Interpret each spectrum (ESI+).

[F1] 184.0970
#1 (79.0549 3)
#2 (81.0706 3)
#3 (96.0813 3)
#4 (106.0656 2)
#5 (107.0497 1)
#6 (110.0606 47) <C6H8NO+ (loss of C3H6O2)>
#7 (124.0398 1)
#8 (124.0761 100) <C7H10NO+ (loss of C2H4O2)>
#9 (125.0603 1)
#10 (134.0604 2)
#11 (135.0442 1)
#12 (138.0915 1)
#13 (142.0502 1)
#14 (142.0867 1)
#15 (152.0708 64) <C8H10NO2+ (loss of CH4O)>
#16 (156.1024 1)
#17 (166.0858 3)
#18 (184.0971 41) <C9H14NO3+ precursor>
Call: Ion formula C9H14NO3+; adduct and structure open. (p = 1.00). Retention 180 s.

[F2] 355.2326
#1 (81.0706 47) <C6H9+>
#2 (87.0447 37) <C4H7O2+>
#3 (89.0604 100) <C4H9O2+>
#4 (95.0498 9) <C6H7O+>
#5 (99.0810 80) <C6H11O+>
#6 (133.0862 87) <C6H13O3+>
#7 (135.0807 8) <C9H11O+>
#8 (143.1069 58) <C8H15O2+>
#9 (151.0967 10) <C6H15O4+>
#10 (173.0966 9) <C12H13O+>
#11 (187.1336 19) <C10H19O3+>
#12 (189.0902 11)
#13 (203.0711 8)
#14 (203.1067 9)
#15 (217.0869 9)
#16 (231.1015 12)
#17 (235.0606 10)
#18 (259.0972 9)
#19 (277.0722 10)
#20 (277.1082 9)
#21 (291.1248 15)
#22 (355.2331 18) <C16H35O8+ precursor>
Call: Likely formula C16H34O8 ([M+H]+, ion C16H35O8+). (p = 0.92). Retention 196 s.

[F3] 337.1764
#1 (164.0705 1)
#2 (177.1029 1)
#3 (219.1132 2) <C12H15N2O2+>
#4 (221.1287 12) <C12H17N2O2+>
#5 (231.1149 1)
#6 (233.1278 1)
#7 (234.1373 1)
#8 (235.1087 1) <C12H15N2O3+>
#9 (250.1298 1)
#10 (251.1393 15) <C13H19N2O3+ (loss of C4H6O2)>
#11 (261.1238 2) <C14H17N2O3+ (loss of C3H8O2)>
#12 (262.1316 6) <C14H18N2O3+•>
#13 (263.1394 7) <C14H19N2O3+ (loss of C3H6O2)>
#14 (273.1244 2) <C15H17N2O3+ (loss of C2H8O2)>
#15 (277.1551 1)
#16 (287.1399 1)
#17 (305.1497 21) <C16H21N2O4+ (loss of CH4O)>
#18 (319.0836 1)
#19 (319.1276 1)
#20 (319.1653 1)
#21 (337.1761 100) <C17H25N2O5+ precursor>
Call: Ion formula C17H25N2O5+; adduct and structure open. (p = 0.96). Retention 168 s.

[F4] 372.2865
#1 (96.0813 6) <C6H10N+>
#2 (99.0445 2) <C5H7O2+>
#3 (114.0918 35) <C6H12NO+>
#4 (117.0548 2) <C5H9O3+>
#5 (129.0914 5) <C7H13O2+>
#6 (146.1178 14) <C7H16NO2+>
#7 (209.1654 4) <C12H21N2O+>
#8 (227.1756 9) <C12H23N2O2+>
#9 (242.1753 39) <C13H24NO3+>
#10 (259.2021 26) <C13H27N2O3+>
#11 (273.1130 2)
#12 (291.0870 2)
#13 (291.1235 2)
#14 (309.0973 2)
#15 (319.1180 4)
#16 (322.2488 2) <C18H32N3O2+ (loss of CH6O2)>
#17 (337.0919 3)
#18 (337.1290 4)
#19 (354.2752 5) <C19H36N3O3+ (loss of H2O)>
#20 (355.1011 2)
#21 (355.2597 14) <C19H35N2O4+ (loss of NH3)>
#22 (372.2861 100) <C19H38N3O4+ precursor>
Call: Likely formula C19H37N3O4 ([M+H]+, ion C19H38N3O4+). Likely class: Fatty Acyls. (p = 0.98). Retention 179 s.
Possible structures for C19H37N3O4 [M+H]+ (probability): 17% COC(=O)CCCCCNC(=O)CCCCCNC(=O)CCCCCN (in silico) | 83% none of these

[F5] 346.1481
#1 (121.0652 35) <C8H9O+>
#2 (137.0603 17) <C8H9O2+>
#3 (149.0601 100) <C9H9O2+>
#4 (177.0914 18) <C11H13O2+>
#5 (191.0706 24)
#6 (205.0868 29) <C12H13O3+>
#7 (219.1026 24) <C13H15O3+>
#8 (233.0818 29) <C13H13O4+>
#9 (247.0962 26)
#10 (251.0922 31) <C13H15O5+ (loss of C2H9NO3)>
#11 (265.1076 41) <C14H17O5+ (loss of CH7NO3)>
#12 (265.1442 19)
#13 (275.1282 22)
#14 (279.0511 17)
#15 (279.0876 21) <C14H15O6+ (loss of CH9NO2)>
#16 (283.1179 25) <C14H19O6+ (loss of CH5NO2)>
#17 (293.1024 56) <C15H17O6+ (loss of 2 H2O + NH3)>
#18 (293.1388 30)
#19 (297.0972 18) <C14H17O7+ (loss of CH7NO)>
#20 (311.1125 75) <C15H19O7+ (loss of H2O + NH3)>
#21 (311.1496 45)
#22 (329.1229 24) <C15H21O8+ (loss of NH3)>
Call: Likely formula C15H20O8 ([M+NH4]+, ion C15H24NO8+). (p = 0.95). Retention 187 s.

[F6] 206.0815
#1 (97.0638 1)
#2 (146.0603 1) <C9H8NO+ (loss of C2H4O2)>
#3 (160.0758 1) <C10H10NO+ (loss of CH2O2)>
#4 (163.9403 1)
#5 (164.0710 3) <C9H10NO2+ (loss of C2H2O)>
#6 (175.0015 1)
#7 (178.0500 12) <C9H8NO3+ (loss of C2H4)>
#8 (178.0853 1)
#9 (188.0708 5) <C11H10NO2+ (loss of H2O)>
#10 (189.0748 1)
#11 (191.0591 1)
#12 (191.9325 1)
#13 (194.9206 1)
#14 (206.0816 100) <C11H12NO3+ precursor>
Call: Likely formula C11H11NO3 ([M+H]+, ion C11H12NO3+). (p = 0.81). Retention 163 s.

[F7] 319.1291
#1 (98.0604 1) <C5H8NO+>
#2 (124.0396 3) <C6H6NO2+>
#3 (211.1236 2) <C14H15N2+>
#4 (255.1134 5) <C15H15N2O2+ (loss of CH2O2 + H2O)>
#5 (257.1284 2) <C15H17N2O2+ (loss of CH2O3)>
#6 (259.1083 2) <C14H15N2O3+ (loss of C2H4O2)>
#7 (261.1309 6)
#8 (267.8833 2)
#9 (270.1004 4) <C15H14N2O3+•>
#10 (272.1151 3)
#11 (273.0816 1)
#12 (273.1237 3) <C15H17N2O3+ (loss of CH2O2)>
#13 (275.1398 7) <C15H19N2O3+ (loss of CO2)>
#14 (283.1079 7) <C16H15N2O3+ (loss of 2 H2O)>
#15 (287.0679 1)
#16 (287.1019 3)
#17 (287.1349 2)
#18 (301.0368 2)
#19 (301.0817 3)
#20 (301.1183 28) <C16H17N2O4+ (loss of H2O)>
#21 (301.1521 2)
#22 (319.1308 100) <C16H19N2O5+ precursor>
Call: Tentative composition C16H19N2O5+. Another ion of the same compound would help confirm this. (p = 0.75). Retention 161 s.

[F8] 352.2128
#1 (80.0500 1)
#2 (91.0550 8) <C7H7+>
#3 (94.0656 2)
#4 (105.0705 1)
#5 (114.0555 1)
#6 (117.0702 1)
#7 (118.0657 1)
#8 (119.0731 1)
#9 (120.0811 1)
#10 (132.0658 12) <C5H10NO3+>
#11 (136.0761 1)
#12 (146.0968 1)
#13 (187.1125 1)
#14 (242.1540 3)
#15 (260.1648 2)
#16 (280.1686 1)
#17 (298.1803 2)
#18 (316.1907 7) <C19H26NO3+ (loss of 2 H2O)>
#19 (334.2016 100) <C19H28NO4+ (loss of H2O)>
#20 (352.2129 30) <C19H30NO5+ precursor>
Call: Likely formula C19H29NO5 ([M+H]+, ion C19H30NO5+). (p = 0.96). Retention 180 s.

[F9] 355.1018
#1 (187.0754 4)
#2 (203.0702 4) <C12H11O3+>
#3 (205.0500 60) <C11H9O4+>
#4 (206.0572 5)
#5 (217.0495 15) <C12H9O4+>
#6 (219.0643 10)
#7 (231.0657 7) <C13H11O4+>
#8 (233.0444 8) <C12H9O5+>
#9 (235.0604 100) <C12H11O5+>
#10 (245.0430 5)
#11 (245.0811 25) <C14H13O4+>
#12 (249.0758 5) <C13H13O5+>
#13 (259.0603 42) <C14H11O5+ (loss of C2H8O4)>
#14 (265.0707 5) <C13H13O6+ (loss of C3H6O3)>
#15 (273.0760 15) <C15H13O5+ (loss of CH6O4)>
#16 (277.0707 8) <C14H13O6+ (loss of C2H6O3)>
#17 (289.0708 38) <C15H13O6+ (loss of CH6O3)>
#18 (301.0716 21) <C16H13O6+ (loss of 3 H2O)>
#19 (319.0815 42) <C16H15O7+ (loss of 2 H2O)>
#20 (323.1248 4)
#21 (337.0919 37) <C16H17O8+ (loss of H2O)>
#22 (355.1012 65) <C16H19O9+ precursor>
Call: Tentative: Isobiflorin (C16H18O9, [M+H]+), Cc1cc(=O)c2c(O)cc(O)c(C3OC(CO)C(O)C(O)C3O)c2o1, or a close isomer. Belongs to Organic oxygen compounds > Organooxygen compounds. Retention 165 s.

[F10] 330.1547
#1 (189.0915 29) <C12H13O2+>
#2 (193.0858 22) <C11H13O3+>
#3 (203.1071 21) <C13H15O2+>
#4 (207.1020 30) <C12H15O3+>
#5 (217.0856 28)
#6 (221.0818 22) <C12H13O4+>
#7 (221.1168 23)
#8 (231.1019 33) <C14H15O3+ (loss of CH9NO4)>
#9 (235.0609 23) <C12H11O5+ (loss of C3H13NO2)>
#10 (235.0971 38) <C13H15O4+ (loss of C2H9NO3)>
#11 (249.0761 21) <C13H13O5+ (loss of C2H11NO2)>
#12 (249.1124 65) <C14H17O4+ (loss of CH7NO3)>
#13 (253.1059 22)
#14 (259.0974 24) <C15H15O4+ (loss of H9NO3)>
#15 (267.1234 34) <C14H19O5+ (loss of CH5NO2)>
#16 (277.1081 67) <C15H17O5+ (loss of 2 H2O + NH3)>
#17 (277.1442 38)
#18 (295.0818 40)
#19 (295.1185 100) <C15H19O6+ (loss of H2O + NH3)>
#20 (295.1545 39)
#21 (313.0919 25)
#22 (313.1288 49) <C15H21O7+ (loss of NH3)>
Call: Likely formula C15H20O7 ([M+NH4]+, ion C15H24NO7+). (p = 0.96). Retention 186 s.

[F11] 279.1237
#1 (145.1013 21) <C11H13+>
#2 (159.0809 31) <C11H11O+>
#3 (163.0762 21) <C10H11O2+>
#4 (173.0965 43) <C12H13O+>
#5 (177.0553 20) <C10H9O3+>
#6 (177.0904 22)
#7 (187.0759 29) <C12H11O2+ (loss of C3H8O3)>
#8 (187.1119 27) <C13H15O+ (loss of C2H4O4)>
#9 (191.0701 31) <C11H11O3+ (loss of C4H8O2)>
#10 (191.1070 22) <C12H15O2+ (loss of C3H4O3)>
#11 (201.0910 32) <C13H13O2+ (loss of C2H6O3)>
#12 (215.1064 40) <C14H15O2+ (loss of CH2O2 + H2O)>
#13 (219.0305 20)
#14 (219.0649 49)
#15 (219.1001 44)
#16 (233.0797 21)
#17 (233.1156 42)
#18 (243.1016 40) <C15H15O3+ (loss of 2 H2O)>
#19 (261.0391 31)
#20 (261.0727 29)
#21 (261.1136 55) <C15H17O4+ (loss of H2O)>
#22 (279.1237 100) <C15H19O5+ precursor>
Call: Ion formula C15H19O5+; adduct and structure open. (p = 1.00). Retention 199 s.

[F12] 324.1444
#1 (89.0604 1) <C4H9O2+>
#2 (101.0602 1) <C5H9O2+>
#3 (115.0393 2) <C5H7O3+>
#4 (140.0709 1) <C7H10NO2+>
#5 (150.0777 10)
#6 (157.0499 2) <C7H9O4+>
#7 (164.0710 2) <C9H10NO2+>
#8 (174.0554 2) <C10H8NO2+>
#9 (180.0770 1)
#10 (190.1595 2) <C13H20N+>
#11 (192.0656 10) <C10H10NO3+>
#12 (208.1703 5) <C13H22NO+>
#13 (210.0761 7) <C10H12NO4+>
#14 (232.1333 1) <C14H18NO2+ (loss of C2H4O4)>
#15 (246.1485 1)
#16 (278.1382 1)
#17 (288.1240 2) <C16H18NO4+ (loss of 2 H2O)>
#18 (306.0641 1)
#19 (306.0995 1)
#20 (306.1334 14) <C16H20NO5+ (loss of H2O)>
#21 (306.2071 1)
#22 (324.1447 100) <C16H22NO6+ precursor>
Call: Ion formula C16H22NO6+; adduct and structure open. (p = 0.98). Retention 160 s.

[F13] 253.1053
#1 (105.0703 35) <C8H9+>
#2 (119.0860 41) <C9H11+>
#3 (123.0803 26) <C8H11O+>
#4 (133.1015 29) <C10H13+>
#5 (147.0806 45) <C10H11O+>
#6 (151.0759 34) <C9H11O2+>
#7 (161.0602 26) <C10H9O2+ (loss of CH9NaO3)>
#8 (161.0965 38) <C11H13O+ (loss of H5NaO4)>
#9 (165.0548 32) <C9H9O3+ (loss of C2H9NaO2)>
#10 (165.0910 39) <C10H13O2+ (loss of CH5NaO3)>
#11 (175.0759 42) <C11H11O2+ (loss of H7NaO3)>
#12 (175.1114 27)
#13 (189.0911 49)
#14 (193.0496 54)
#15 (193.0857 68) <C11H13O3+ (loss of H5NaO2)>
#16 (207.0660 36)
#17 (207.1014 61)
#18 (221.0422 26)
#19 (235.0589 30)
#20 (235.0956 63) <C11H16NaO4+ (loss of H2O)>
#21 (235.1301 29)
#22 (253.1051 100) <C11H18NaO5+ precursor>
Call: Ion formula C11H18NaO5+; adduct and structure open. Another ion of the same compound would help confirm this. (p = 0.95). Retention 189 s.

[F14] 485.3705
#1 (96.0814 7) <C6H10N+>
#2 (113.1076 2) <C6H13N2+>
#3 (114.0918 24) <C6H12NO+>
#4 (129.0915 3) <C7H13O2+>
#5 (146.1176 7) <C7H16NO2+>
#6 (207.8488 1)
#7 (209.1652 6) <C12H21N2O+>
#8 (226.1921 1) <C12H24N3O+>
#9 (227.1758 8) <C12H23N2O2+>
#10 (228.1607 1) <C12H22NO3+>
#11 (241.1913 2) <C13H25N2O2+>
#12 (242.1754 19) <C13H24NO3+>
#13 (259.2019 12) <C13H27N2O3+>
#14 (322.2498 4) <C18H32N3O2+>
#15 (340.2600 2) <C18H34N3O3+>
#16 (354.2759 3) <C19H36N3O3+>
#17 (355.2598 9) <C19H35N2O4+>
#18 (372.2859 17) <C19H38N3O4+>
#19 (453.3430 2)
#20 (467.3595 5) <C25H47N4O4+ (loss of H2O)>
#21 (468.3447 4) <C25H46N3O5+ (loss of NH3)>
#22 (485.3703 100) <C25H49N4O5+ precursor>
Call: Likely formula C25H48N4O5 ([M+H]+, ion C25H49N4O5+). Likely class: Carboxylic acids and derivatives. (p = 1.00). Retention 188 s.
Possible structures for C25H48N4O5 [M+H]+ (probability): 21% COC(=O)CCCCCNC(=O)CCCCCNC(=O)CCCCCNC(=O)CCCCCN (in silico) | 79% none of these

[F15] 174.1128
#1 (84.0814 5) <C5H10N+ (loss of C3H6O3)>
#2 (86.0971 2)
#3 (95.0862 6) <C7H11+ (loss of CH5NO3)>
#4 (100.0764 1)
#5 (112.1125 37) <C7H14N+ (loss of CH2O3)>
#6 (113.0965 3)
#7 (114.0916 5) <C6H12NO+ (loss of C2H4O2)>
#8 (130.1229 84) <C7H16NO+ (loss of CO2)>
#9 (130.9668 2)
#10 (132.1021 1)
#11 (142.0864 1)
#12 (148.9770 2)
#13 (174.1127 100) <C8H16NO3+ precursor>
Call: Ion formula C8H16NO3+; adduct and structure open. May be an in-source fragment. (p = 1.00). Retention 188 s.

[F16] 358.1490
#1 (203.1073 21) <C13H15O2+>
#2 (217.0868 30) <C13H13O3+>
#3 (231.1027 24) <C14H15O3+>
#4 (235.0975 30) <C13H15O4+>
#5 (245.0810 28) <C14H13O4+>
#6 (245.1175 23) <C15H17O3+>
#7 (249.1129 21) <C14H17O4+>
#8 (259.0963 28) <C15H15O4+ (loss of CH9NO4)>
#9 (259.1337 21)
#10 (263.0551 21) <C13H11O6+ (loss of C3H13NO2)>
#11 (263.0913 37) <C14H15O5+ (loss of C2H9NO3)>
#12 (277.1080 56) <C15H17O5+ (loss of CH7NO3)>
#13 (281.1030 22) <C14H17O6+ (loss of C2H7NO2)>
#14 (287.1291 25)
#15 (295.1186 51) <C15H19O6+ (loss of CH5NO2)>
#16 (305.0658 23)
#17 (305.1027 64) <C16H17O6+ (loss of 2 H2O + NH3)>
#18 (305.1385 31)
#19 (323.0760 26)
#20 (323.1131 100) <C16H19O7+ (loss of H2O + NH3)>
#21 (323.1501 59)
#22 (341.1240 49) <C16H21O8+ (loss of NH3)>
Call: Likely formula C16H20O8 ([M+NH4]+, ion C16H24NO8+). (p = 0.97). Retention 189 s.

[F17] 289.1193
#1 (83.0498 1)
#2 (86.0970 2)
#3 (93.0704 1)
#4 (95.0502 1)
#5 (116.0710 1)
#6 (151.0393 1)
#7 (153.0549 1)
#8 (176.0919 3)
#9 (182.0841 2)
#10 (197.1073 4) <C13H13N2+ (loss of C2H4O4)>
#11 (210.0795 2)
#12 (211.0606 1)
#13 (225.1024 2)
#14 (229.0995 1)
#15 (237.9114 1)
#16 (243.1142 3) <C14H15N2O2+ (loss of CH2O2)>
#17 (243.1493 1)
#18 (245.1289 15) <C14H17N2O2+ (loss of CO2)>
#19 (253.0965 1)
#20 (257.1287 2)
#21 (271.1079 68) <C15H15N2O3+ (loss of H2O)>
#22 (289.1188 100) <C15H17N2O4+ precursor>
Call: Likely formula C15H16N2O4 ([M+H]+, ion C15H17N2O4+). (p = 0.96). Retention 164 s.

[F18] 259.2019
#1 (79.0550 3)
#2 (95.0498 1)
#3 (96.0814 6) <C6H10N+>
#4 (97.0654 3)
#5 (100.1128 1)
#6 (114.0918 72) <C6H12NO+>
#7 (114.1282 16) <C7H16N+>
#8 (121.0650 1)
#9 (129.0913 19) <C7H13O2+>
#10 (146.1178 43) <C7H16NO2+>
#11 (149.0604 1)
#12 (153.0547 1)
#13 (163.0760 1)
#14 (181.0865 2)
#15 (194.9408 2)
#16 (209.1655 1)
#17 (217.9573 1)
#18 (227.1757 7) <C12H23N2O2+ (loss of CH4O)>
#19 (241.1911 4) <C13H25N2O2+ (loss of H2O)>
#20 (242.1754 92) <C13H24NO3+ (loss of NH3)>
#21 (259.2019 100) <C13H27N2O3+ precursor>
Call: Likely formula C13H26N2O3 ([M+H]+, ion C13H27N2O3+). Likely class: Fatty Acyls. (p = 0.98). Retention 161 s.
Possible structures for C13H26N2O3 [M+H]+ (probability): 21% methyl 6-(6-aminohexanoylamino)hexanoate, COC(=O)CCCCCNC(=O)CCCCCN (in silico) | 79% none of these

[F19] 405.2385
#1 (91.0549 2) <C7H7+>
#2 (95.0494 1) <C6H7O+>
#3 (98.0977 2) <C6H12N+>
#4 (100.0399 15) <C4H6NO2+>
#5 (110.0972 2) <C7H12N+>
#6 (111.0446 1) <C6H7O2+>
#7 (128.1074 8) <C7H14NO+>
#8 (133.1014 28) <C10H13+>
#9 (179.1075 3) <C11H15O2+>
#10 (189.0913 1)
#11 (190.1594 5) <C13H20N+>
#12 (205.0503 1)
#13 (208.1700 12) <C13H22NO+>
#14 (228.1758 1) <C16H22N+>
#15 (288.1960 2) <C18H26NO2+>
#16 (342.1252 1)
#17 (373.0997 2)
#18 (373.1414 2)
#19 (387.0678 1)
#20 (387.1115 2)
#21 (387.2288 5) <C22H31N2O4+ (loss of H2O)>
#22 (405.2391 100) <C22H33N2O5+ precursor>
Call: Tentative composition C22H33N2O5+. (p = 0.65). Retention 182 s.

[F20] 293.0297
#1 (147.0442 1)
#2 (159.0804 1)
#3 (163.0391 6) <C9H7O3+>
#4 (177.0188 2)
#5 (191.0342 19) <C10H7O4+>
#6 (201.0912 2)
#7 (205.0135 9)
#8 (207.0285 4)
#9 (219.0292 100) <C11H7O5+ (loss of C2H2O3)>
#10 (229.0500 1)
#11 (229.0865 1)
#12 (247.0242 26) <C12H7O6+ (loss of CH2O2)>
#13 (247.0950 2)
#14 (249.0398 2)
#15 (261.1233 5)
#16 (265.0348 3)
#17 (275.0192 5) <C13H7O7+ (loss of H2O)>
#18 (275.0560 2)
#19 (275.0963 2)
#20 (275.1358 2)
#21 (276.1572 2)
#22 (293.0295 50) <C13H9O8+ precursor>
Call: Likely formula C13H8O8 ([M+H]+, ion C13H9O8+). (p = 0.84). Retention 178 s.
Possible structures for C13H8O8 [M+H]+ (probability): 15% Brevifolincarboxylic acid, O=C1CC(C(=O)O)c2c1oc(=O)c1cc(O)c(O)c(O)c21 | 12% O=C(O)C1Cc2c(oc(=O)c3cc(O)c(O)c(O)c23)C1=O | 9% O=C(O)Cc1c2c3c(cc(O)c(O)c3oc1=O)C(=O)OC2 | 64% none of these

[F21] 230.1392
#1 (84.0814 2)
#2 (93.0706 2)
#3 (95.0862 2)
#4 (97.0654 27) <C6H9O+>
#5 (99.0446 55) <C5H7O2+>
#6 (107.0861 4) <C8H11+>
#7 (109.0653 2)
#8 (112.1125 17)
#9 (121.0653 1)
#10 (121.1015 3)
#11 (130.1229 19)
#12 (135.0808 7) <C9H11O+ (loss of C2H9NO3)>
#13 (149.0963 19) <C10H13O+ (loss of CH7NO3)>
#14 (156.0656 5) <C7H10NO3+ (loss of C4H10O)>
#15 (167.1071 3)
#16 (170.0804 3)
#17 (174.1127 59) <C8H16NO3+ (loss of C3H4O)>
#18 (177.0912 29) <C11H13O2+ (loss of 2 H2O + NH3)>
#19 (195.1019 100) <C11H15O3+ (loss of H2O + NH3)>
#20 (198.0761 2)
#21 (213.1124 48) <C11H17O4+ (loss of NH3)>
#22 (230.1397 21) <C11H20NO4+ precursor>
Call: Ion formula C11H20NO4+; adduct and structure open. Likely class: Lactones. (p = 1.00). Retention 195 s.

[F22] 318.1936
#1 (98.0606 6) <C5H8NO+>
#2 (112.0763 9) <C6H10NO+>
#3 (134.0968 10) <C9H12N+>
#4 (173.0970 3)
#5 (177.0915 3)
#6 (189.1027 3)
#7 (214.1234 3)
#8 (230.1646 6)
#9 (231.1491 14) <C14H19N2O+ (loss of C2H5N3O)>
#10 (237.0770 3)
#11 (237.1131 3)
#12 (255.0867 3)
#13 (258.1604 21) <C15H20N3O+ (loss of CH4N2O)>
#14 (259.1444 97) <C15H19N2O2+ (loss of CH5N3)>
#15 (265.0722 3)
#16 (265.1079 4)
#17 (273.1731 3)
#18 (283.0817 5)
#19 (283.1182 5)
#20 (301.0919 3)
#21 (301.1656 10)
#22 (318.1935 100) <C16H24N5O2+ precursor>
Call: Likely formula C16H23N5O2 ([M+H]+, ion C16H24N5O2+). Likely class: Carboxylic acids and derivatives. (p = 0.93). Retention 156 s.

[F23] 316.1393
#1 (134.0967 33)
#2 (175.0760 17) <C11H11O2+>
#3 (193.0864 19) <C11H13O3+>
#4 (203.1072 19) <C13H15O2+>
#5 (207.1019 23) <C12H15O3+>
#6 (217.0868 21) <C13H13O3+ (loss of CH9NO4)>
#7 (217.1228 28)
#8 (221.0816 29) <C12H13O4+ (loss of C2H9NO3)>
#9 (229.1335 42)
#10 (235.0971 43) <C13H15O4+ (loss of CH7NO3)>
#11 (235.1337 31)
#12 (245.1179 23)
#13 (253.1078 34) <C13H17O5+ (loss of CH5NO2)>
#14 (256.1180 38) <C12H18NO5+ (loss of C2H4O2)>
#15 (257.1284 22)
#16 (263.0926 49) <C14H15O5+ (loss of 2 H2O + NH3)>
#17 (263.1253 34)
#18 (281.1025 100) <C14H17O6+ (loss of H2O + NH3)>
#19 (281.1384 46)
#20 (299.1131 50) <C14H19O7+ (loss of NH3)>
#21 (299.1497 22)
#22 (316.1393 38) <C14H22NO7+ precursor>
Call: Ion formula C14H22NO7+; adduct and structure open. (p = 1.00). Retention 179 s.

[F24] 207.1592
#1 (81.0707 5) <C6H9+>
#2 (89.0602 2)
#3 (91.0548 2)
#4 (91.0763 3)
#5 (97.0655 2)
#6 (99.0811 7) <C6H11O+>
#7 (105.0704 2)
#8 (115.0760 5)
#9 (117.0914 54) <C6H13O2+ (loss of C4H10O2)>
#10 (119.0498 2)
#11 (119.0859 3)
#12 (131.1069 100) <C7H15O2+ (loss of C3H8O2)>
#13 (133.1015 3)
#14 (147.0440 4)
#15 (147.0805 4)
#16 (161.0960 4)
#17 (165.0909 2)
#18 (179.0701 2)
#19 (189.0910 3)
#20 (189.1274 2)
#21 (192.0410 3)
#22 (207.1586 2) <C10H23O4+ precursor>
Call: Ion formula C10H23O4+; adduct and structure open. Likely class: Organooxygen compounds. (p = 1.00). Retention 201 s.

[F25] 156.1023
#1 (79.0550 11) <C6H7+ (loss of C2H7NO2)>
#2 (83.0862 94) <C6H11+ (loss of C2H3NO2)>
#3 (85.1018 7) <C6H13+ (loss of C2HNO2)>
#4 (86.0606 5) <C4H8NO+ (loss of C4H6O)>
#5 (86.0971 26) <C5H12N+ (loss of C3H2O2)>
#6 (91.0548 5) <C7H7+ (loss of CH7NO2)>
#7 (93.0705 33) <C7H9+ (loss of CH5NO2)>
#8 (95.0496 7) <C6H7O+ (loss of C2H7NO)>
#9 (95.0861 23) <C7H11+ (loss of CH3NO2)>
#10 (97.0655 15) <C6H9O+ (loss of C2H5NO)>
#11 (103.0547 4) <C8H7+ (loss of 2 H2O + NH3)>
#12 (110.0604 6) <C6H8NO+ (loss of C2H6O)>
#13 (110.0970 31) <C7H12N+ (loss of CH2O2)>
#14 (111.0809 100) <C7H11O+ (loss of CH3NO)>
#15 (112.0759 5) <C6H10NO+ (loss of C2H4O)>
#16 (121.0652 17) <C8H9O+ (loss of H2O + NH3)>
#17 (124.0760 9) <C7H10NO+ (loss of CH4O)>
#18 (126.0914 6) <C7H12NO+ (loss of CH2O)>
#19 (128.1073 29) <C7H14NO+ (loss of CO)>
#20 (138.0916 31) <C8H12NO+ (loss of H2O)>
#21 (139.0756 55) <C8H11O2+ (loss of NH3)>
#22 (156.1021 46) <C8H14NO2+ precursor>
Call: Ion formula C8H14NO2+; adduct and structure open. (p = 1.00). Retention 165 s.

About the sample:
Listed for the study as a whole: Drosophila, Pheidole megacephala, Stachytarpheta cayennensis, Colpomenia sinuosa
Mass spectrometer: Q Exactive
Method: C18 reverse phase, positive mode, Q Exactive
Extract: methanol (100%)
Latitude and longitude as deposited: 21.62 N, 158.01 W
Material: seawater dissolved organic matter
Data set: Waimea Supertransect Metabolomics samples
